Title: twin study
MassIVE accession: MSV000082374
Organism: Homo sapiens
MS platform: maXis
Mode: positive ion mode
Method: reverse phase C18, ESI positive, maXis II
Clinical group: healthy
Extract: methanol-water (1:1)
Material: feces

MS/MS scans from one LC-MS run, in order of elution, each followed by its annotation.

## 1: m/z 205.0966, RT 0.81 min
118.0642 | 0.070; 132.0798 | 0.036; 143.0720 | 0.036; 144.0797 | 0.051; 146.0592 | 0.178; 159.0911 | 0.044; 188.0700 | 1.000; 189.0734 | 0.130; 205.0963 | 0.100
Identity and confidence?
[M+H]+, C11H12N2O2, c1ccc2[nH]cc(CC(N)C(=O)O)c2c1, Tryptophan [level 2] Could also be O=C(O)CNCc1c[nH]c2ccccc12.
Assigned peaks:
- m/z 118.0642 C8H8N+
- m/z 132.0798 C9H10N+
- m/z 144.0797 C10H10N+
- m/z 146.0592 C9H8NO+
- m/z 159.0911 C10H11N2+
- m/z 188.0700 C11H10NO2+
- m/z 205.0963 precursor

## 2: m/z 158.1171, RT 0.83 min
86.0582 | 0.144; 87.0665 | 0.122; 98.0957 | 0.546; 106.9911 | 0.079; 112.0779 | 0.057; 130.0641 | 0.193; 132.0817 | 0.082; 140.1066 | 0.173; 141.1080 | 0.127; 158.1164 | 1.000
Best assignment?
Composition C8H16NO2+; not identified further. (p = 0.93).
Assigned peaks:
- m/z 98.0957 C6H12N+
- m/z 140.1066 C8H14NO+
- m/z 158.1164 precursor

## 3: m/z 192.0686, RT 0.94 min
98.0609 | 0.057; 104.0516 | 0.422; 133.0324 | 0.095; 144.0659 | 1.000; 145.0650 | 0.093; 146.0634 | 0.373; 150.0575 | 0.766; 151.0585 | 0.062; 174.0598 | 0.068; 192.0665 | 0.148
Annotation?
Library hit: N-acetyl-dl-methionine; C7H13NO3S; [M+H]+; CSCCC(NC(C)=O)C(=O)O.
Assigned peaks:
- m/z 104.0516 C4H10NS+
- m/z 146.0634 C6H12NOS+
- m/z 150.0575 C5H12NO2S+
- m/z 192.0665 precursor

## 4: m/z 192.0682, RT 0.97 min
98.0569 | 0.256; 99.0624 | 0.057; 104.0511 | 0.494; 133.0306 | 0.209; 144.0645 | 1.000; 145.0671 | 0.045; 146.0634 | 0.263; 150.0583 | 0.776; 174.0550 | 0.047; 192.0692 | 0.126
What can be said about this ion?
Level 2: N-acetyl-dl-methionine | C7H13NO3S | [M+H]+ | CSCCC(NC(C)=O)C(=O)O The isomer CCCC(=O)NC(CS)C(=O)O fits about as well.
Assigned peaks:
- m/z 133.0306 C5H9O2S+
- m/z 144.0645 C6H10NO3+
- m/z 146.0634 C6H12NOS+
- m/z 150.0583 C5H12NO2S+
- m/z 192.0692 precursor

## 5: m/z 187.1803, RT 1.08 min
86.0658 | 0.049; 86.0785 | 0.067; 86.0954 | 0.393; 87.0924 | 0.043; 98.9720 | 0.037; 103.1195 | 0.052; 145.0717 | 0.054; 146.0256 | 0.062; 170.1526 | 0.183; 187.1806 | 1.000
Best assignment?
C10H23N2O+; most likely C10H22N2O as [M+H]+. No structure assigned. (p = 0.99).
Ranked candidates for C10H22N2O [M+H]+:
- C5:0 Cadaverine, CCCCC(=O)NCCCCCN (in silico), p=0.11
- something else, p=0.89
Assigned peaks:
- m/z 86.0954 C5H12N+
- m/z 170.1526 C10H20NO+
- m/z 187.1806 precursor

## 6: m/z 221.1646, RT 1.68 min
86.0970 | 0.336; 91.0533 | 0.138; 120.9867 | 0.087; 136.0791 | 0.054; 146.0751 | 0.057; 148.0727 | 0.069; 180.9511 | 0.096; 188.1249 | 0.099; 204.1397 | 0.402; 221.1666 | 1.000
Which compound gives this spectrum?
Unknown.

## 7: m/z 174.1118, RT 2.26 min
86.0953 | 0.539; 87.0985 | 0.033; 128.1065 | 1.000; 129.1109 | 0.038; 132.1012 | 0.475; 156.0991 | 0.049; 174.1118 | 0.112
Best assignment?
Neutral formula C8H15NO3 ([M+H]+); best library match N-acetyl-l-leucine, SMILES CC(=O)NC(CC(C)C)C(=O)O. Could also be N-Acetyl-D-allo-isoleucine (CCC(C)C(NC(C)=O)C(=O)O).
Assigned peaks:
- m/z 86.0953 C5H12N+
- m/z 128.1065 C7H14NO+
- m/z 132.1012 C6H14NO2+
- m/z 174.1118 precursor

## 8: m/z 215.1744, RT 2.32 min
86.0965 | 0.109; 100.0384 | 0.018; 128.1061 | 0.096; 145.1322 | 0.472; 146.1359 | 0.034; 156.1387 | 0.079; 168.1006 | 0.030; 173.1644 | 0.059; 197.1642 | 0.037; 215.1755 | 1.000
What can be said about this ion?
C11H23N2O2+; most likely C11H22N2O2 as [M+H]+. No structure assigned. Class: Carboxylic acids and derivatives. (p = 0.97).
Ranked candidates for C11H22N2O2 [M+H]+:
- CCCC(=O)NCCCCCNC(C)=O (in silico), p=0.20
- something else, p=0.80
Assigned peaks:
- m/z 86.0965 C5H12N+
- m/z 128.1061 C7H14NO+
- m/z 145.1322 C7H17N2O+
- m/z 173.1644 C9H21N2O+
- m/z 197.1642 C11H21N2O+
- m/z 215.1755 precursor

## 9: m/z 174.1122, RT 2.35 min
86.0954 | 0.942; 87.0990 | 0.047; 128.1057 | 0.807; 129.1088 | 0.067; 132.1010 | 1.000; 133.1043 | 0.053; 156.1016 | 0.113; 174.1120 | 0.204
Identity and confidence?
N-acetyl-l-leucine, C8H15NO3, [M+H]+, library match (level 2). SMILES CC(=O)NC(CC(C)C)C(=O)O Regioisomers cannot be ruled out by MS2.
Assigned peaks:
- m/z 86.0954 C5H12N+
- m/z 128.1057 C7H14NO+
- m/z 132.1010 C6H14NO2+
- m/z 156.1016 C8H14NO2+
- m/z 174.1120 precursor

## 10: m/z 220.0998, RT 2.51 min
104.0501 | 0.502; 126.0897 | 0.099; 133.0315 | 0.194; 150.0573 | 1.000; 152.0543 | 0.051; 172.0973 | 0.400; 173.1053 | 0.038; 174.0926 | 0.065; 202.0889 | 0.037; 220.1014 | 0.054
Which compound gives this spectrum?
Met-C4:0, C9H17NO3S, [M+H]+, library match (level 2). SMILES CCCC(=O)NC(CCSC)C(=O)O.
Assigned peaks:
- m/z 126.0897 C7H12NO+
- m/z 133.0315 C5H9O2S+ (*C(CCSC)C(=O)O)
- m/z 150.0573 C5H12NO2S+ (*NC(CCSC)C(=O)O)
- m/z 202.0889 C9H16NO2S+
- m/z 220.1014 precursor

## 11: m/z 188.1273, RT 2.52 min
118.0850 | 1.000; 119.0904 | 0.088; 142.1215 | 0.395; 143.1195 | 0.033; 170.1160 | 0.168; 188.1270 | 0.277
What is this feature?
C9H18NO3+; most likely C9H17NO3 as [M+H]+. No structure assigned. (p = 0.99).
Assigned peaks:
- m/z 118.0850 C5H12NO2+
- m/z 142.1215 C8H16NO+
- m/z 170.1160 C9H16NO2+
- m/z 188.1270 precursor

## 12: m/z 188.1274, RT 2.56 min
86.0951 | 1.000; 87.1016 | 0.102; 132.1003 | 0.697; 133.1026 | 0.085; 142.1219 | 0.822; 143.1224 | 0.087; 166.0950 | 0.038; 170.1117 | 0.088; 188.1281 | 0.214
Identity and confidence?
C9H18NO3+; most likely C9H17NO3 as [M+H]+. No structure assigned. (p = 0.96).
Ranked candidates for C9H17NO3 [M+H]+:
- 4-methyl-2-(propanoylamino)pentanoic acid, CCC(=O)NC(CC(C)C)C(=O)O, p=0.21
- something else, p=0.79
Assigned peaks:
- m/z 86.0951 C5H12N+
- m/z 132.1003 C6H14NO2+
- m/z 142.1219 C8H16NO+
- m/z 188.1281 precursor

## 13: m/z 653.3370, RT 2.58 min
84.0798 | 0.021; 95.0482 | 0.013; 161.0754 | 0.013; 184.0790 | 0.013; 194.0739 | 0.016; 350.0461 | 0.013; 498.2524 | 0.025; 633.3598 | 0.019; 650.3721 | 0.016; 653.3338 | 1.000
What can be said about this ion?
Unassigned.

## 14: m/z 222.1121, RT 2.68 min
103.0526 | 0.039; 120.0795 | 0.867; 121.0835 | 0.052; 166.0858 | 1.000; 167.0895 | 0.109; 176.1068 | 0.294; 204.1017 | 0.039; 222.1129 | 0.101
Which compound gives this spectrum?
Composition C12H16NO3+; not identified further. (p = 1.00).
Assigned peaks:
- m/z 120.0795 C8H10N+
- m/z 166.0858 C9H12NO2+
- m/z 176.1068 C11H14NO+
- m/z 222.1129 precursor

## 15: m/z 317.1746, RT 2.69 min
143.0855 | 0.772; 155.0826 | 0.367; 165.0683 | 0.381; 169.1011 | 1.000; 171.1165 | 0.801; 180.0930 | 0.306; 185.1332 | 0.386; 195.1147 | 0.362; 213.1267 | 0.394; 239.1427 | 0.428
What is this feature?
Composition C19H25O4+; not identified further. (p = 1.00).
Assigned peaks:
- m/z 143.0855 C11H11+
- m/z 165.0683 C13H9+
- m/z 169.1011 C13H13+
- m/z 171.1165 C13H15+
- m/z 180.0930 C14H12+•
- m/z 195.1147 C15H15+
- m/z 213.1267 C15H17O+
- m/z 239.1427 C17H19O+

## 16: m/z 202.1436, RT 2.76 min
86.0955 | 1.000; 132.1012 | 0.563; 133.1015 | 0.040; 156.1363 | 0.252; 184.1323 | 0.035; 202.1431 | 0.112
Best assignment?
Composition C10H20NO3+; not identified further. (p = 1.00).
Assigned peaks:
- m/z 86.0955 C5H12N+
- m/z 132.1012 C6H14NO2+
- m/z 202.1431 precursor

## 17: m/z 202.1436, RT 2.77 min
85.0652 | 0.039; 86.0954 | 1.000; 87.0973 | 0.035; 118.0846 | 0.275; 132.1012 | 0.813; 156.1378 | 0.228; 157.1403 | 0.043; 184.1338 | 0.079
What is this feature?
Composition C10H20NO3+; not identified further. (p = 1.00).
Assigned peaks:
- m/z 86.0954 C5H12N+
- m/z 132.1012 C6H14NO2+
- m/z 156.1378 C9H18NO+

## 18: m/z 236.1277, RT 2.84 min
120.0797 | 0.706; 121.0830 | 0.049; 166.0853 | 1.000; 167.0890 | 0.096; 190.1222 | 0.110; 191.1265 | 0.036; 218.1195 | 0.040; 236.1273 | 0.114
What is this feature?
[M+H]+, C13H17NO3, CCCC(=O)NC(Cc1ccccc1)C(=O)O, Phe-C4:0 [level 2].
Assigned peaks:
- m/z 120.0797 C8H10N+ phenylalanine immonium
- m/z 166.0853 C9H12NO2+ (*NC(Cc1ccccc1)C(=O)O)
- m/z 190.1222 C12H16NO+
- m/z 236.1273 precursor

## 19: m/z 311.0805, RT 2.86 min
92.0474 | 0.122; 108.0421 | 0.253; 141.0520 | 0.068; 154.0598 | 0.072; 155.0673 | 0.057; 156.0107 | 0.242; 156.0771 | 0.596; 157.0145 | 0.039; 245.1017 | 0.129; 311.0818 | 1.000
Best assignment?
Level 3: C12H14N4O4S | [M+H]+ | Sulfadimethoxine or isomer | COc1cc(NS(=O)(=O)c2ccc(N)cc2)nc(OC)n1 Ambiguous: Sulfadoxine (COc1ncnc(NS(=O)(=O)c2ccc(N)cc2)c1OC) fits too.
Assigned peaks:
- m/z 141.0520 C5H7N3O2+•
- m/z 154.0598 C6H8N3O2+
- m/z 156.0107 C6H6NO2S+
- m/z 245.1017 C12H13N4O2+
- m/z 311.0818 precursor

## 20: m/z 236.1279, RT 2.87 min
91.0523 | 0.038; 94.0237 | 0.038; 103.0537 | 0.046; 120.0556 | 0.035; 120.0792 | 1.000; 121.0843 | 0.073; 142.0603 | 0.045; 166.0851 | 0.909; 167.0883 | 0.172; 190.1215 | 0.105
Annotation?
Neutral formula C13H17NO3 ([M+H]+); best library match Phe-C4:0, SMILES CCCC(=O)NC(Cc1ccccc1)C(=O)O. Stereochemistry is not determined.
Assigned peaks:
- m/z 103.0537 C8H7+
- m/z 120.0792 C8H10N+ phenylalanine immonium
- m/z 166.0851 C9H12NO2+ (*NC(Cc1ccccc1)C(=O)O)
- m/z 190.1215 C12H16NO+

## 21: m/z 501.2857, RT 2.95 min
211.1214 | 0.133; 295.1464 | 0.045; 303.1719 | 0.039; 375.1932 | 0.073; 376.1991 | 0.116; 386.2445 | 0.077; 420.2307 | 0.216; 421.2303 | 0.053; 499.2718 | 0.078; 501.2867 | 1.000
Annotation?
No confident match or formula.

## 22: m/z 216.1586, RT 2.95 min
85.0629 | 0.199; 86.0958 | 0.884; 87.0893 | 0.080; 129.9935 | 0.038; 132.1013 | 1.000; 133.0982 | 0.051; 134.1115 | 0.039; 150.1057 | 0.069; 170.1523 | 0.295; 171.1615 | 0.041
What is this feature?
C11H22NO3+; most likely C11H21NO3 as [M+H]+. No structure assigned. Class: Carboxylic acids and derivatives. (p = 0.98).
Ranked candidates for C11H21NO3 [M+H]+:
- 4-methyl-2-(3-methylbutanoylamino)pentanoic acid, CC(C)CC(=O)NC(CC(C)C)C(=O)O (in silico), p=0.05
- 4-methyl-2-(2-methylbutanoylamino)pentanoic acid, CCC(C)C(=O)NC(CC(C)C)C(=O)O, p=0.05
- something else, p=0.90
Assigned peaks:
- m/z 86.0958 C5H12N+
- m/z 132.1013 C6H14NO2+
- m/z 170.1523 C10H20NO+

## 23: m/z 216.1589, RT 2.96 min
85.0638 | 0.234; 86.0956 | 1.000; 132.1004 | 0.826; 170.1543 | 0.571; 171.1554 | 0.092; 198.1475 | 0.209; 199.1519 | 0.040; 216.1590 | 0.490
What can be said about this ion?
C11H22NO3+; most likely C11H21NO3 as [M+H]+. No structure assigned. (p = 0.98).
Ranked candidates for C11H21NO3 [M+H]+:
- 4-methyl-2-(3-methylbutanoylamino)pentanoic acid, CC(C)CC(=O)NC(CC(C)C)C(=O)O (in silico), p=0.05
- 4-methyl-2-(2-methylbutanoylamino)pentanoic acid, CCC(C)C(=O)NC(CC(C)C)C(=O)O, p=0.05
- something else, p=0.90
Assigned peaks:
- m/z 85.0638 C5H9O+
- m/z 86.0956 C5H12N+
- m/z 132.1004 C6H14NO2+
- m/z 198.1475 C11H20NO2+
- m/z 216.1590 precursor

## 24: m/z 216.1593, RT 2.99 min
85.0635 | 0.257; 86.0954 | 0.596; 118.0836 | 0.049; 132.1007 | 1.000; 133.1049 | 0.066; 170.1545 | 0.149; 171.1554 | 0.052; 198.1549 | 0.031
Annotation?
C11H22NO3+; most likely C11H21NO3 as [M+H]+. No structure assigned. (p = 0.99).
Ranked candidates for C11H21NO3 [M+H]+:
- 4-methyl-2-(3-methylbutanoylamino)pentanoic acid, CC(C)CC(=O)NC(CC(C)C)C(=O)O (in silico), p=0.05
- 4-methyl-2-(2-methylbutanoylamino)pentanoic acid, CCC(C)C(=O)NC(CC(C)C)C(=O)O, p=0.05
- something else, p=0.90
Assigned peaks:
- m/z 85.0635 C5H9O+
- m/z 86.0954 C5H12N+
- m/z 132.1007 C6H14NO2+

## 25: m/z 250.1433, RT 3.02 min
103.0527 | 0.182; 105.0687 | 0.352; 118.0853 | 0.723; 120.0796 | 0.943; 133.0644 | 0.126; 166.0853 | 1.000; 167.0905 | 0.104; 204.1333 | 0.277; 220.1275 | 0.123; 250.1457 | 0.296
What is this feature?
Composition C14H20NO3+; not identified further. (p = 1.00).
Assigned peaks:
- m/z 103.0527 C8H7+
- m/z 105.0687 C8H9+
- m/z 118.0853 C5H12NO2+
- m/z 120.0796 C8H10N+
- m/z 133.0644 C9H9O+
- m/z 166.0853 C9H12NO2+

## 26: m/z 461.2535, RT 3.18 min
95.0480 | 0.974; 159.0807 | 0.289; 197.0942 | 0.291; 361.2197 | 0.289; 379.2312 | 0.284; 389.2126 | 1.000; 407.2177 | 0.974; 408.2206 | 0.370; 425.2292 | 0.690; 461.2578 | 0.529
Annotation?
Unknown.

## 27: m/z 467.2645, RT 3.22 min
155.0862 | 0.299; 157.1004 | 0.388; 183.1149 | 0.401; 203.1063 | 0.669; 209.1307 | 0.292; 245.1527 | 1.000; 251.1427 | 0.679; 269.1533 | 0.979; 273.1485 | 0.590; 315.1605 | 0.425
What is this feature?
C25H39O8+; most likely C25H38O8 as [M+H]+. No structure assigned. (p = 0.94).
Assigned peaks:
- m/z 157.1004 C12H13+
- m/z 183.1149 C14H15+
- m/z 203.1063 C13H15O2+
- m/z 209.1307 C16H17+
- m/z 245.1527 C16H21O2+
- m/z 251.1427 C18H19O+
- m/z 273.1485 C17H21O3+

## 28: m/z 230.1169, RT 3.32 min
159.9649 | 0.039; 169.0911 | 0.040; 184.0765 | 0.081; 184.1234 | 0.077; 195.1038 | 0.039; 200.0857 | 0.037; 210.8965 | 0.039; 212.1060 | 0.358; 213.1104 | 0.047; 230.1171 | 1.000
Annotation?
Composition C14H16NO2+; not identified further. (p = 0.93).
Assigned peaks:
- m/z 195.1038 C14H13N+•
- m/z 212.1060 C14H14NO+
- m/z 230.1171 precursor

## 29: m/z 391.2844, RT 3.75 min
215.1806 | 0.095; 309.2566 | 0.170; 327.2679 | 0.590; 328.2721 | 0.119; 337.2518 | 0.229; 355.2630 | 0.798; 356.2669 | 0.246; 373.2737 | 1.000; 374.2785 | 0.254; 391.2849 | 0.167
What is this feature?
[M+H]+ of C24H38O4. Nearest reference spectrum 12-Ketolithocholic acid, CC(CCC(=O)O)C1CCC2C3CCC4CC(O)CCC4(C)C3CC(=O)C12C; the fit is partial, so an isomer is as likely. Could also be 3a,7k-chenodeoxy-cholic-acid (CC(CCC(=O)O)C1CCC2C3C(=O)CC4CC(O)CCC4(C)C3CCC12C).
Assigned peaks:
- m/z 309.2566 C23H33+
- m/z 327.2679 C23H35O+
- m/z 337.2518 C24H33O+
- m/z 355.2630 C24H35O2+
- m/z 373.2737 C24H37O3+
- m/z 391.2849 precursor

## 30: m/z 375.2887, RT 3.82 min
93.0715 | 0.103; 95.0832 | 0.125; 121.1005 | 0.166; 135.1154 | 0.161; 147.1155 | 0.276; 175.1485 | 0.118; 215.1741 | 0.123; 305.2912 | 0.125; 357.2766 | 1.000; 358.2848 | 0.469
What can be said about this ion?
Composition C24H39O3+; not identified further. Class: Steroids and steroid derivatives. (p = 1.00).
Assigned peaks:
- m/z 121.1005 C9H13+
- m/z 135.1154 C10H15+
- m/z 147.1155 C11H15+
- m/z 357.2766 C24H37O2+
- m/z 358.2848 C24H38O2+•

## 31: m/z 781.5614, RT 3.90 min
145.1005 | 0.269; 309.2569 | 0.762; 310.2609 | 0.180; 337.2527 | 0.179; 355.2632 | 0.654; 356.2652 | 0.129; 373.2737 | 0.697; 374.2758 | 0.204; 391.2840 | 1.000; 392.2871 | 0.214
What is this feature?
Composition C48H77O8+; not identified further. (p = 1.00).
Assigned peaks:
- m/z 145.1005 C11H13+
- m/z 309.2569 C23H33+
- m/z 337.2527 C24H33O+
- m/z 355.2632 C24H35O2+
- m/z 373.2737 C24H37O3+
- m/z 391.2840 C24H39O4+

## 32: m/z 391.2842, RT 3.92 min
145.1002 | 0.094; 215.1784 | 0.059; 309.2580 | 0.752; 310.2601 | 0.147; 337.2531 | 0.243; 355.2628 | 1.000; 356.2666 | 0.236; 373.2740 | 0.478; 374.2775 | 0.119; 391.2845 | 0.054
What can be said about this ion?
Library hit: 12-Ketolithocholic acid; C24H38O4; [M+H]+; CC(CCC(=O)O)C1CCC2C3CCC4CC(O)CCC4(C)C3CC(=O)C12C.
Assigned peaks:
- m/z 145.1002 C11H13+
- m/z 215.1784 C16H23+
- m/z 309.2580 C23H33+
- m/z 355.2628 C24H35O2+
- m/z 373.2740 C24H37O3+
- m/z 391.2845 precursor

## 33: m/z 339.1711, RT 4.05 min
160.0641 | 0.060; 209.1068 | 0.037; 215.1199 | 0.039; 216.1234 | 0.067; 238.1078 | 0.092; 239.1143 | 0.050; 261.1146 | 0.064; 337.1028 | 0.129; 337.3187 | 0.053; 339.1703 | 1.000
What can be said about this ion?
No confident match or formula.

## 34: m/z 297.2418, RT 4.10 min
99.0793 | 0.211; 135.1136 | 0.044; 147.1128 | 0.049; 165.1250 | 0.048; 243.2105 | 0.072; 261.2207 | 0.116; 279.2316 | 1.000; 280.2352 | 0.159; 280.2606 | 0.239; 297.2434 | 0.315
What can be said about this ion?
C18H33O3+; most likely C18H32O3 as [M+H]+. No structure assigned. (p = 0.93).
Assigned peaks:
- m/z 99.0793 C6H11O+
- m/z 243.2105 C18H27+
- m/z 261.2207 C18H29O+
- m/z 279.2316 C18H31O2+
- m/z 297.2434 precursor

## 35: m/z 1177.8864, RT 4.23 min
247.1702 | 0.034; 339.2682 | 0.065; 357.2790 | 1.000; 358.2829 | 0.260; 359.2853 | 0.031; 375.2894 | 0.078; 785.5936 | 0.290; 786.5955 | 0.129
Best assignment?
Unknown.

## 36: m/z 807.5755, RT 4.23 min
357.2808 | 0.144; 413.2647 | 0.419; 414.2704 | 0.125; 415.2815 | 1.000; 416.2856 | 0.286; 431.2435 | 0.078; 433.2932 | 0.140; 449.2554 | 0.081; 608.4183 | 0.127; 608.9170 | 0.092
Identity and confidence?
Composition C48H80NaO8+; not identified further. (p = 1.00).
Assigned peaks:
- m/z 433.2932 C26H41O5+

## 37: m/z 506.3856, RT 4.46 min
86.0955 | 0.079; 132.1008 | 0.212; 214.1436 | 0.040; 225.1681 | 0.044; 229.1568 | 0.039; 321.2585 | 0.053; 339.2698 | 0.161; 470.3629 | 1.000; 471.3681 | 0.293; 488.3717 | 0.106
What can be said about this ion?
Composition C30H52NO5+; not identified further. Class: Steroids and steroid derivatives. (p = 1.00).
Assigned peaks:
- m/z 86.0955 C5H12N+
- m/z 132.1008 C6H14NO2+
- m/z 214.1436 C11H20NO3+
- m/z 470.3629 C30H48NO3+
- m/z 488.3717 C30H50NO4+

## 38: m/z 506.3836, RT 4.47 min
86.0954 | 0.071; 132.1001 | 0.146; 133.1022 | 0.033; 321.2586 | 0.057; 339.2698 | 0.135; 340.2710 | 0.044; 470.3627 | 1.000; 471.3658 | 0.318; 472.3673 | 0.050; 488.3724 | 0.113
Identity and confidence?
C30H52NO5+; most likely C30H51NO5 as [M+H]+. No structure assigned. (p = 0.98).
Ranked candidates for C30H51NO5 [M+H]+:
- leucinodeoxycholic acid, CC(C)CC(NC(=O)CCC(C)C1CCC2C3CCC4CC(O)CCC4(C)C3CC(O)C12C)C(=O)O, p=0.43
- Ile-DCA, CCC(C)C(NC(=O)CCC(C)C1CCC2C3CCC4CC(O)CCC4(C)C3CC(O)C12C)C(=O)O, p=0.07
- something else, p=0.50
Assigned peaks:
- m/z 86.0954 C5H12N+
- m/z 470.3627 C30H48NO3+
- m/z 488.3724 C30H50NO4+
